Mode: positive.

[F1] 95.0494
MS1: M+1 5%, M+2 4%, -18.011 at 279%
(53.0391 7) (C4H5+ (C2H2O lost))|(67.0545 8) (C5H7+ (CO lost))|(70.0383 4)|(95.0493 100) (C6H7O+ precursor)
Composition C6H7O+; not identified further. Elutes at 603 s. CE 30.
Ranked candidates for C6H6O [M+H]+: Phenol, Oc1ccccc1 0.10 | bicyclo[2.2.0]hex-5-en-2-one, O=C1CC2C=CC12 0.10 | hex-3-en-5-yn-2-one, C#CC=CC(C)=O 0.05 | not listed 0.75

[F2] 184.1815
(60.0811 16) (C3H10N+)|(70.0654 3)|(72.0809 62) (C4H10N+)|(86.0966 73) (C5H12N+ (C5H10N2 lost))|(96.0809 7) (C6H10N+ (C4H12N2 lost))|(113.1076 100) (C6H13N2+ (C4H9N lost))
(125.0002 43)|(139.1234 7) (C8H15N2+ (C2H7N lost))|(184.1814 7) (C10H22N3+ precursor)
Composition C10H22N3+; not identified further. Elutes at 603 s. CE 30.

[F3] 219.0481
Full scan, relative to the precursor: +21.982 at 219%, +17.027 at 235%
(53.0390 18) (C4H5+)|(77.0390 3)|(95.0494 67) (C6H7O+)|(105.0449 24)|(141.0008 100) (C6H5O2S+ (C6H6 lost))|(172.9438 6)
(190.9541 3)|(197.9838 7)|(219.0480 97) (C12H11O2S+ precursor)
Ion C12H11O2S+, likely [M+H]+ of C12H10O2S; structure open. Elutes at 604 s. CE 30.
Ranked candidates for C12H10O2S [M+H]+: Diphenylsulfone, O=S(=O)(c1ccccc1)c1ccccc1 0.47 | not listed 0.53

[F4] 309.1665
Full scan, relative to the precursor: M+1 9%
(81.0337 7) (C5H5O+)|(84.0810 60) (C5H10N+)|(128.0709 80) (C6H10NO2+)|(130.0868 30) (C6H12NO2+)|(225.0887 6)|(225.1239 100) (C11H17N2O3+ (CH8O4 lost))
(273.1129 8)|(273.1444 59) (C12H21N2O5+ (2 H2O lost))|(291.1552 32) (C12H23N2O6+ (H2O lost))|(309.1658 72) (C12H25N2O7+ precursor)
C12H24N2O7, [M+H]+: fructosyl-lysine or an isomer (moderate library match). NC(CCCCNCC(=O)C(O)C(O)C(O)CO)C(=O)O. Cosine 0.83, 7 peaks. Elutes at 604 s. CE 30.

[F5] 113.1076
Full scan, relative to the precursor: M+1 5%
(56.0499 6) (C3H6N+ (C3H7N lost))|(58.0655 10) (C3H8N+ (C3H5N lost))|(70.0653 100) (C4H8N+ (C2H5N lost))|(72.0810 6) (C4H10N+ (C2H3N lost))|(79.0543 4)|(96.0810 73) (C6H10N+ (NH3 lost))
(113.1076 46) (C6H13N2+ precursor)
Composition C6H13N2+; not identified further. Elutes at 604 s. CE 30.

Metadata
Sample origin: Homo sapiens
Instrument: Thermo Q Exactive Plus Orbitrap
Sample metadata: material: jejunum lumen supernatant; method: HILIC, positive mode; time: time point 17; factor: Time point 17
Dataset: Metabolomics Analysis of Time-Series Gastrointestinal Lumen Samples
